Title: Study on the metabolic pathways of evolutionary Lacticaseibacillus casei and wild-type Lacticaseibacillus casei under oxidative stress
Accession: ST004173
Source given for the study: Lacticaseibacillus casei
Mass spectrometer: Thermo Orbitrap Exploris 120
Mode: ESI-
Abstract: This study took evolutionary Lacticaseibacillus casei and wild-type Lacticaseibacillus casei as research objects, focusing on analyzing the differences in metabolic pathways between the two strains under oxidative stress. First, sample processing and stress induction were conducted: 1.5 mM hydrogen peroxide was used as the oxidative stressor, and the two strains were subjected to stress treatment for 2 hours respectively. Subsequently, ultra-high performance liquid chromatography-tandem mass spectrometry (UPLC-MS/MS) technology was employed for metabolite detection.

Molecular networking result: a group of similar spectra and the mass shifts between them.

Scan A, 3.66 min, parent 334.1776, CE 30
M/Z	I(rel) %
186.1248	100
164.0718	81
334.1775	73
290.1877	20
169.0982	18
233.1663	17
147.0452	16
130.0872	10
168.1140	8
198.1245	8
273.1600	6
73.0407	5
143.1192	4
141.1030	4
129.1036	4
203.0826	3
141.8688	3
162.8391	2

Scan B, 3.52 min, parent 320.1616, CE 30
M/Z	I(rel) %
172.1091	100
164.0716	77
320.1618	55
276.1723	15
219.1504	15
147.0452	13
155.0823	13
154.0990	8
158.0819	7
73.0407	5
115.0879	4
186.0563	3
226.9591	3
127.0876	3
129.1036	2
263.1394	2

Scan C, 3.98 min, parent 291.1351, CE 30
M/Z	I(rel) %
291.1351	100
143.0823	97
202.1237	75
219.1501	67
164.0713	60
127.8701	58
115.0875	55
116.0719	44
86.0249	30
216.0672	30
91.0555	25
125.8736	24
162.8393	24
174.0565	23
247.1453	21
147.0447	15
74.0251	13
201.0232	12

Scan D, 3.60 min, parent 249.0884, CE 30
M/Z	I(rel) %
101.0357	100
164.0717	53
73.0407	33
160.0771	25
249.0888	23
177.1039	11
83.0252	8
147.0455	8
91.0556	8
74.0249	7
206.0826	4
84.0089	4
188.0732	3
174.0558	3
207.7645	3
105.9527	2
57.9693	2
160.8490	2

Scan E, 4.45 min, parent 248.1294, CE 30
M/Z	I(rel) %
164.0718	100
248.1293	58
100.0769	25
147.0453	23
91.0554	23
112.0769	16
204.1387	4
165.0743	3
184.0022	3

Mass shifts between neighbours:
A = E +C3H6N2O (86.0482)
A = B +CH2 (14.0159)
A = D +C5H11N (85.0892)
C = D +C3H6 (42.0468)

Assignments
E: [M-H]-, C14H19NO3, C(c1ccccc1)C(NC(=O)CCCC)C(=O)O, 2-pentanamido-3-phenylpropanoic acid [level 2]
A: Assigned ions: 290.1877 C16H24N3O2-, 186.1248 C8H16N3O2-, 164.0718 C9H10NO2-. C17H24N3O4-; most likely C17H25N3O4 as [M-H]-. No structure assigned. Estimated probability 1.00.
B: Assigned ions: 276.1723 C15H22N3O2-, 172.1091 C7H14N3O2-, 164.0716 C9H10NO2-. The ion is C16H22N3O4-. Estimated probability 1.00.
D: C12H13N2O4-; most likely C12H14N2O4 as [M-H]-. No structure assigned. Class: Carboxylic acids and derivatives.
C: Assigned ions: 202.1237 C13H16NO-, 143.0823 C6H11N2O2-. C15H19N2O4-; most likely C15H20N2O4 as [M-H]-. No structure assigned. Class: Carboxylic acids and derivatives. Estimated probability 0.98.
